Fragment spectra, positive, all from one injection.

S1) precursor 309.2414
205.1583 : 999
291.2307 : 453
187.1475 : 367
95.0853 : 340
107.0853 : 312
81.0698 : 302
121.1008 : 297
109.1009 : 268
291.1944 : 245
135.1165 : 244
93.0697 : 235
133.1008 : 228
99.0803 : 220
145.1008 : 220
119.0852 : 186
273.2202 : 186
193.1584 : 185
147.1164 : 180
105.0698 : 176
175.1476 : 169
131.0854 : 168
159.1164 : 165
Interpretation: Ion formula C19H33O3+; adduct and structure open. tR 7.9 min.
Fragment ions: 81.0698 C6H9+; 93.0697 C7H9+; 95.0853 C7H11+; 99.0803 C6H11O+; 105.0698 C8H9+; 107.0853 C8H11+; 109.1009 C8H13+; 119.0852 C9H11+; 131.0854 C10H11+; 135.1165 C10H15+; 147.1164 C11H15+; 159.1164 C12H15+; 175.1476 C13H19+; 193.1584 C13H21O+; 205.1583 C14H21O+; 273.2202 C19H29O+ loss of 2 H2O; 291.2307 C19H31O2+ loss of H2O

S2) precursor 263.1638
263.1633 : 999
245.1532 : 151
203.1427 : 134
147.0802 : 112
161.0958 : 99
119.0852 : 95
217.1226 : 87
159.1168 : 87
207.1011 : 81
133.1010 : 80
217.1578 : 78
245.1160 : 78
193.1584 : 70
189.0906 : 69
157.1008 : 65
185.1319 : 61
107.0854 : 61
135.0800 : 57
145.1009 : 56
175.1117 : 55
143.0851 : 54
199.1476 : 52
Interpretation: Ion formula C16H23O3+; adduct and structure open. tR 7.5 min.
Fragment ions: 107.0854 C8H11+; 119.0852 C9H11+; 135.0800 C9H11O+; 143.0851 C11H11+; 147.0802 C10H11O+; 157.1008 C12H13+; 159.1168 C12H15+; 161.0958 C11H13O+; 175.1117 C12H15O+ loss of C4H8O2; 185.1319 C14H17+ loss of C2H6O3; 189.0906 C12H13O2+ loss of C4H10O; 193.1584 C13H21O+ loss of C3H2O2; 199.1476 C15H19+ loss of CH2O2 + H2O; 203.1427 C14H19O+ loss of C2H4O2; 207.1011 C12H15O3+ loss of C4H8; 217.1226 C14H17O2+ loss of C2H6O; 217.1578 C15H21O+ loss of CH2O2; 245.1532 C16H21O2+ loss of H2O; 263.1633 C16H23O3+ (precursor)

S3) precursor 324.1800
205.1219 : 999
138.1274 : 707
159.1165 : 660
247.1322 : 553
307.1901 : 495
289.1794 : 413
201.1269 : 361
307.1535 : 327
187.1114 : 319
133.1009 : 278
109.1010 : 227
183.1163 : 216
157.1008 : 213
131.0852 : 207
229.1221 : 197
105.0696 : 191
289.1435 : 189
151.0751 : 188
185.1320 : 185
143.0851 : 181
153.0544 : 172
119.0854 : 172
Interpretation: Ion formula C17H26NO5+; adduct and structure open. tR 7.7 min.
Fragment ions: 105.0696 C8H9+; 109.1010 C8H13+; 119.0854 C9H11+; 131.0852 C10H11+; 143.0851 C11H11+; 151.0751 C9H11O2+; 153.0544 C8H9O3+; 157.1008 C12H13+; 159.1165 C12H15+; 183.1163 C14H15+; 185.1320 C14H17+; 187.1114 C13H15O+; 201.1269 C14H17O+; 205.1219 C13H17O2+; 229.1221 C15H17O2+ loss of C2H9NO3; 247.1322 C15H19O3+ loss of C2H7NO2; 289.1435 C17H21O4+ loss of H2O + NH3; 307.1535 C17H23O5+ loss of NH3

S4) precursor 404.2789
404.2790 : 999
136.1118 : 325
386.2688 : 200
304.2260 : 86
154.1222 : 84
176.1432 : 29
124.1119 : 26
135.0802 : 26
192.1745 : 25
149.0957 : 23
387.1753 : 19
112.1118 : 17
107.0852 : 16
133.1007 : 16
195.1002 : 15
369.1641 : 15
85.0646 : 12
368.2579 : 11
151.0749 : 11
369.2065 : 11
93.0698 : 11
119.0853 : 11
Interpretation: C24H38NO4+; most likely C24H37NO4 as [M+H]+. No structure assigned. tR 7.9 min.
Fragment ions: 107.0852 C8H11+; 112.1118 C7H14N+; 124.1119 C8H14N+; 135.0802 C9H11O+; 136.1118 C9H14N+; 149.0957 C10H13O+; 154.1222 C9H16NO+; 176.1432 C12H18N+; 192.1745 C13H22N+; 195.1002 C11H15O3+; 304.2260 C19H30NO2+; 386.2688 C24H36NO3+ loss of H2O; 404.2790 C24H38NO4+ (precursor)

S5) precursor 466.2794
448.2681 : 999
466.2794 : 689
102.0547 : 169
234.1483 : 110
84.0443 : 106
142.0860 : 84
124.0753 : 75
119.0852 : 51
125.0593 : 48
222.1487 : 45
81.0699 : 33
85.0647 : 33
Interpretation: Ion formula C25H40NO7+; adduct and structure open. tR 7.9 min.
Fragment ions: 84.0443 C4H6NO+; 102.0547 C4H8NO2+; 119.0852 C9H11+; 124.0753 C7H10NO+; 125.0593 C7H9O2+; 142.0860 C7H12NO2+; 222.1487 C13H20NO2+; 234.1483 C14H20NO2+; 448.2681 C25H38NO6+ loss of H2O; 466.2794 C25H40NO7+ (precursor)

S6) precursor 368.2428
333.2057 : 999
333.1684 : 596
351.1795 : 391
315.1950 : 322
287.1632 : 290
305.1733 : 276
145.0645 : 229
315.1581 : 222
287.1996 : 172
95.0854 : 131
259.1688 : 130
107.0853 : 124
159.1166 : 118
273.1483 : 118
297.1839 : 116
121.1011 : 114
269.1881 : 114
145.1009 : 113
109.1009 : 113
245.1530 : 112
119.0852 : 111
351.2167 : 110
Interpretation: C20H34NO5+; most likely C20H30O5 as [M+NH4]+. No structure assigned. tR 7.7 min.
Fragment ions: 95.0854 C7H11+; 107.0853 C8H11+; 109.1009 C8H13+; 119.0852 C9H11+; 145.0645 C10H9O+; 159.1166 C12H15+; 259.1688 C17H23O2+; 273.1483 C17H21O3+ loss of C3H13NO2; 287.1632 C18H23O3+ loss of C2H11NO2; 287.1996 C19H27O2+ loss of CH7NO3; 297.1839 C20H25O2+ loss of H9NO3; 305.1733 C18H25O4+ loss of C2H9NO; 315.1950 C20H27O3+ loss of 2 H2O + NH3; 333.2057 C20H29O4+ loss of H2O + NH3; 351.2167 C20H31O5+ loss of NH3

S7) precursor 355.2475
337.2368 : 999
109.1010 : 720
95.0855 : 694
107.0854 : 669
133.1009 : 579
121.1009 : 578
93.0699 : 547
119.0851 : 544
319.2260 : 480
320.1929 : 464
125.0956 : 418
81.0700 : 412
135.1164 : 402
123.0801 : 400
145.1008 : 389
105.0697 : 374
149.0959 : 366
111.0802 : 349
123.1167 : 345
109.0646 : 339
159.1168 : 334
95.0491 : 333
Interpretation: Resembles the [M+H-H2O]+ spectrum of FA 18:2;O3 (m/z 311.2217); the precursor differs by +C2H4O. That gives C20H35O5+. The scaffold is a hypothesis. tR 7.6 min.
Fragment ions: 81.0700 C6H9+; 93.0699 C7H9+; 95.0491 C6H7O+; 95.0855 C7H11+; 105.0697 C8H9+; 107.0854 C8H11+; 109.0646 C7H9O+; 109.1010 C8H13+; 111.0802 C7H11O+; 119.0851 C9H11+; 123.0801 C8H11O+; 123.1167 C9H15+; 125.0956 C8H13O+; 135.1164 C10H15+; 149.0959 C10H13O+; 159.1168 C12H15+; 319.2260 C20H31O3+ loss of 2 H2O; 337.2368 C20H33O4+ loss of H2O

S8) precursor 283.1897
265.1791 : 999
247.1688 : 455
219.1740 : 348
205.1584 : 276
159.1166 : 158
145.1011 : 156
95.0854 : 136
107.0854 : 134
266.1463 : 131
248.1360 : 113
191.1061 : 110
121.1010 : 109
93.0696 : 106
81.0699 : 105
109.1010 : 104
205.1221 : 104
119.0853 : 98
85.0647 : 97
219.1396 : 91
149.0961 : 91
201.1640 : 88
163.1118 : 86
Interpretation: C16H27O4+; most likely C16H26O4 as [M+H]+. No structure assigned. tR 7.6 min.
Fragment ions: 81.0699 C6H9+; 85.0647 C5H9O+; 93.0696 C7H9+; 95.0854 C7H11+; 107.0854 C8H11+; 109.1010 C8H13+; 119.0853 C9H11+; 149.0961 C10H13O+; 163.1118 C11H15O+; 201.1640 C15H21+ loss of CH6O4; 205.1221 C13H17O2+ loss of C3H10O2; 205.1584 C14H21O+ loss of C2H6O3; 219.1740 C15H23O+ loss of CH2O2 + H2O; 247.1688 C16H23O2+ loss of 2 H2O; 265.1791 C16H25O3+ loss of H2O

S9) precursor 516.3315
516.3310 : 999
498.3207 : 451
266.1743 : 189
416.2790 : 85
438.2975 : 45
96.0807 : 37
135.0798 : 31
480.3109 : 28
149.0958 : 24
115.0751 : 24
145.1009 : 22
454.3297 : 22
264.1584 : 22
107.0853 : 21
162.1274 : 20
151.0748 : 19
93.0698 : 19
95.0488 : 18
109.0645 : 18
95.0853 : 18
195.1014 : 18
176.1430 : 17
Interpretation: Ion formula C30H46NO6+; adduct and structure open. tR 7.7 min.
Fragment ions: 93.0698 C7H9+; 95.0488 C6H7O+; 96.0807 C6H10N+; 107.0853 C8H11+; 109.0645 C7H9O+; 115.0751 C6H11O2+; 135.0798 C9H11O+; 149.0958 C10H13O+; 151.0748 C9H11O2+; 162.1274 C11H16N+; 264.1584 C15H22NO3+; 266.1743 C15H24NO3+; 416.2790 C25H38NO4+; 438.2975 C28H40NO3+ loss of C2H6O3; 454.3297 C29H44NO3+ loss of CH2O3; 480.3109 C30H42NO4+ loss of 2 H2O; 498.3207 C30H44NO5+ loss of H2O; 516.3310 C30H46NO6+ (precursor)

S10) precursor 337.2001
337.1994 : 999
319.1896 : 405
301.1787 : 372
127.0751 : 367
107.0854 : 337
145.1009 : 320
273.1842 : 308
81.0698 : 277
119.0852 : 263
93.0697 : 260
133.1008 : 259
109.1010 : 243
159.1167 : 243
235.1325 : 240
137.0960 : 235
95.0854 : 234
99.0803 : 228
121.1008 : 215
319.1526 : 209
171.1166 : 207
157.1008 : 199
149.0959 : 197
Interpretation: C19H29O5+; most likely C19H28O5 as [M+H]+. No structure assigned. tR 7.8 min.
Fragment ions: 81.0698 C6H9+; 93.0697 C7H9+; 95.0854 C7H11+; 99.0803 C6H11O+; 107.0854 C8H11+; 109.1010 C8H13+; 119.0852 C9H11+; 127.0751 C7H11O2+; 137.0960 C9H13O+; 149.0959 C10H13O+; 157.1008 C12H13+; 159.1167 C12H15+; 171.1166 C13H15+; 235.1325 C14H19O3+; 273.1842 C18H25O2+ loss of CH2O2 + H2O; 301.1787 C19H25O3+ loss of 2 H2O; 319.1896 C19H27O4+ loss of H2O; 337.1994 C19H29O5+ (precursor)

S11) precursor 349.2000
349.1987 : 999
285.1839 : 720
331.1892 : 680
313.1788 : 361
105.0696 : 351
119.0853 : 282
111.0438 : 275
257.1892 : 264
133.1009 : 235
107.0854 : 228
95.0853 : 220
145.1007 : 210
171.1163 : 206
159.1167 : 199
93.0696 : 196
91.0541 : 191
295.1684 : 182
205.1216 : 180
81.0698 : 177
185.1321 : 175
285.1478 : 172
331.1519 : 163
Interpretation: Ion formula C20H29O5+; adduct and structure open. tR 7.6 min.
Fragment ions: 81.0698 C6H9+; 91.0541 C7H7+; 93.0696 C7H9+; 95.0853 C7H11+; 105.0696 C8H9+; 107.0854 C8H11+; 111.0438 C6H7O2+; 119.0853 C9H11+; 159.1167 C12H15+; 171.1163 C13H15+; 185.1321 C14H17+; 205.1216 C13H17O2+; 257.1892 C18H25O+ loss of C2H4O4; 285.1478 C18H21O3+ loss of C2H8O2; 285.1839 C19H25O2+ loss of CH2O2 + H2O; 295.1684 C20H23O2+ loss of 3 H2O; 313.1788 C20H25O3+ loss of 2 H2O; 331.1892 C20H27O4+ loss of H2O; 349.1987 C20H29O5+ (precursor)

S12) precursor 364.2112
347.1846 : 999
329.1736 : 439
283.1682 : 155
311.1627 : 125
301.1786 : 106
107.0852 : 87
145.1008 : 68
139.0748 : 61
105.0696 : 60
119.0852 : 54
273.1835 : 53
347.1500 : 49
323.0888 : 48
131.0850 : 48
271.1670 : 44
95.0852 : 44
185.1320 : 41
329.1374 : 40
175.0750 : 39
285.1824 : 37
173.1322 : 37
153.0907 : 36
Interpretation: C20H30NO5+; most likely C20H26O5 as [M+NH4]+. No structure assigned. tR 7.7 min.
Fragment ions: 95.0852 C7H11+; 105.0696 C8H9+; 107.0852 C8H11+; 119.0852 C9H11+; 131.0850 C10H11+; 139.0748 C8H11O2+; 185.1320 C14H17+; 273.1835 C18H25O2+ loss of C2H5NO3; 283.1682 C19H23O2+ loss of CH7NO3; 301.1786 C19H25O3+ loss of CH5NO2; 311.1627 C20H23O3+ loss of 2 H2O + NH3; 329.1736 C20H25O4+ loss of H2O + NH3; 347.1846 C20H27O5+ loss of NH3

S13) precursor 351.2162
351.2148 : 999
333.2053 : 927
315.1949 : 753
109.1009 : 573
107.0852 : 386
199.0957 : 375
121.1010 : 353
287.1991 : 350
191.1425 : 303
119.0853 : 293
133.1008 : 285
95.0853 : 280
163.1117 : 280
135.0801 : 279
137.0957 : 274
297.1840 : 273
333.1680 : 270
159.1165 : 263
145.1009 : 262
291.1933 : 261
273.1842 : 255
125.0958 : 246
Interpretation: Ion formula C20H31O5+; adduct and structure open. tR 7.5 min.
Fragment ions: 95.0853 C7H11+; 107.0852 C8H11+; 109.1009 C8H13+; 119.0853 C9H11+; 125.0958 C8H13O+; 135.0801 C9H11O+; 137.0957 C9H13O+; 159.1165 C12H15+; 163.1117 C11H15O+; 191.1425 C13H19O+; 199.0957 C10H15O4+; 273.1842 C18H25O2+ loss of C2H6O3; 287.1991 C19H27O2+ loss of CH2O2 + H2O; 297.1840 C20H25O2+ loss of 3 H2O; 315.1949 C20H27O3+ loss of 2 H2O; 333.2053 C20H29O4+ loss of H2O; 351.2148 C20H31O5+ (precursor)

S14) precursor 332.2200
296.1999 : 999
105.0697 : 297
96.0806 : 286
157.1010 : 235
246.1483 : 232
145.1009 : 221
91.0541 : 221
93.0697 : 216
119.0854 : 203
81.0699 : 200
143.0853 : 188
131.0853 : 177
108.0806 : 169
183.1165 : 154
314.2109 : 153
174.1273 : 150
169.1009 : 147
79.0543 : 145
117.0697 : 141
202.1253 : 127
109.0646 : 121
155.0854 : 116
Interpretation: Ion formula C20H30NO3+; adduct and structure open. tR 7.6 min.
Fragment ions: 79.0543 C6H7+; 81.0699 C6H9+; 91.0541 C7H7+; 93.0697 C7H9+; 96.0806 C6H10N+; 105.0697 C8H9+; 108.0806 C7H10N+; 109.0646 C7H9O+; 117.0697 C9H9+; 119.0854 C9H11+; 131.0853 C10H11+; 143.0853 C11H11+; 155.0854 C12H11+; 157.1010 C12H13+; 169.1009 C13H13+; 174.1273 C12H16N+; 183.1165 C14H15+; 246.1483 C15H20NO2+ loss of C5H10O; 296.1999 C20H26NO+ loss of 2 H2O; 314.2109 C20H28NO2+ loss of H2O

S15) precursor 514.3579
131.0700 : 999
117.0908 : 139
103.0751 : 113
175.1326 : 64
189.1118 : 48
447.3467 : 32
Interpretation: C24H52NO10+; most likely C24H48O10 as [M+NH4]+. No structure assigned. Class: Organooxygen compounds. tR 7.8 min.
Fragment ions: 103.0751 C5H11O2+; 117.0908 C6H13O2+; 131.0700 C6H11O3+; 175.1326 C9H19O3+; 189.1118 C9H17O4+
Ranked candidates for C24H48O10 [M+NH4]+: CC(O)COC(C)COC(C)COC(C)COC(C)COC(C)COC(C)COC(C)C(=O)O (in silico) 0.13; CC(O)COC(C)COC(C)COC(C)COC(C)COC(C)COC(C)COCCC(=O)O 0.10; CC(O)COC(C)COC(C)COC(C)C(=O)OC(C)COC(C)COC(C)COC(C)CO 0.04; something else 0.73

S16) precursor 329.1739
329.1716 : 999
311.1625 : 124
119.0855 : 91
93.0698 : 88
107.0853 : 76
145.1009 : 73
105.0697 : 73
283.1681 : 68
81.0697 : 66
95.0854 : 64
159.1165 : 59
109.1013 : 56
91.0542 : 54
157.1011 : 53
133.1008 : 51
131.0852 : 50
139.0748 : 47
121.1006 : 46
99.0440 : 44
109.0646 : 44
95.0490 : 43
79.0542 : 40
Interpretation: No annotation. tR 7.8 min.

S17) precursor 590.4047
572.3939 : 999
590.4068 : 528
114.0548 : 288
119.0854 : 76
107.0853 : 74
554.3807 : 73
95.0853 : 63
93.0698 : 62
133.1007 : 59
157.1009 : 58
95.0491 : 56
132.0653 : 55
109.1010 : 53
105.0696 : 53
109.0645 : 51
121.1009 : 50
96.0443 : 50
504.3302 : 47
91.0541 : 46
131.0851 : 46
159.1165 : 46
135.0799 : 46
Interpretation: Ion formula C34H56NO7+; adduct and structure open. tR 7.5 min.
Fragment ions: 91.0541 C7H7+; 93.0698 C7H9+; 95.0491 C6H7O+; 95.0853 C7H11+; 96.0443 C5H6NO+; 105.0696 C8H9+; 107.0853 C8H11+; 109.0645 C7H9O+; 109.1010 C8H13+; 114.0548 C5H8NO2+; 119.0854 C9H11+; 131.0851 C10H11+; 132.0653 C5H10NO3+; 135.0799 C9H11O+; 157.1009 C12H13+; 159.1165 C12H15+; 504.3302 C29H46NO6+ loss of C5H10O; 554.3807 C34H52NO5+ loss of 2 H2O; 572.3939 C34H54NO6+ loss of H2O; 590.4068 C34H56NO7+ (precursor)

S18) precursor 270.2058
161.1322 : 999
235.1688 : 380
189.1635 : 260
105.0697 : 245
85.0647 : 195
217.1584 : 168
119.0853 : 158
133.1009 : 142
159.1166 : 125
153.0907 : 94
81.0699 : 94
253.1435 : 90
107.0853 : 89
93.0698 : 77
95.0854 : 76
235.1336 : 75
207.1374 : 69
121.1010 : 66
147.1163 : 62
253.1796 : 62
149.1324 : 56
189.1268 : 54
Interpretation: Ion formula C15H28NO3+; adduct and structure open. Class: Prenol lipids. tR 7.5 min.
Fragment ions: 81.0699 C6H9+; 85.0647 C5H9O+; 93.0698 C7H9+; 95.0854 C7H11+; 105.0697 C8H9+; 107.0853 C8H11+; 119.0853 C9H11+; 147.1163 C11H15+; 149.1324 C11H17+; 153.0907 C9H13O2+; 159.1166 C12H15+; 161.1322 C12H17+; 189.1268 C13H17O+ loss of C2H11NO2; 189.1635 C14H21+ loss of CH7NO3; 207.1374 C13H19O2+ loss of C2H9NO; 217.1584 C15H21O+ loss of 2 H2O + NH3; 235.1688 C15H23O2+ loss of H2O + NH3; 253.1796 C15H25O3+ loss of NH3

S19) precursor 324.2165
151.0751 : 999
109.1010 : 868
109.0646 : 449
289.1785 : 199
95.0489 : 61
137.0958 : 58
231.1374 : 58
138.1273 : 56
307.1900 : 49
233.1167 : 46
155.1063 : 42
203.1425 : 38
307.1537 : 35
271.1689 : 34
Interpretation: Ion formula C18H30NO4+; adduct and structure open. tR 7.8 min.
Fragment ions: 95.0489 C6H7O+; 109.0646 C7H9O+; 109.1010 C8H13+; 137.0958 C9H13O+; 151.0751 C9H11O2+; 155.1063 C9H15O2+; 231.1374 C15H19O2+ loss of C3H11NO2; 289.1785 C18H25O3+ loss of H2O + NH3; 307.1900 C18H27O4+ loss of NH3

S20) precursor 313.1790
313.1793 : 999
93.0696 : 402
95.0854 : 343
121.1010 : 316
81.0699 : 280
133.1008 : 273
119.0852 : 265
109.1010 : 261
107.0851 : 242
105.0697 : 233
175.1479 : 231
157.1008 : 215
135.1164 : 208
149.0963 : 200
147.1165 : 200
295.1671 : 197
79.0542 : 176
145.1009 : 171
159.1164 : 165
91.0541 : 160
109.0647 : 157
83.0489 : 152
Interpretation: Ion formula C20H25O3+; adduct and structure open. tR 7.7 min.
Fragment ions: 79.0542 C6H7+; 81.0699 C6H9+; 83.0489 C5H7O+; 91.0541 C7H7+; 93.0696 C7H9+; 95.0854 C7H11+; 105.0697 C8H9+; 107.0851 C8H11+; 109.0647 C7H9O+; 109.1010 C8H13+; 119.0852 C9H11+; 135.1164 C10H15+; 147.1165 C11H15+; 149.0963 C10H13O+; 157.1008 C12H13+; 159.1164 C12H15+; 175.1479 C13H19+; 313.1793 C20H25O3+ (precursor)
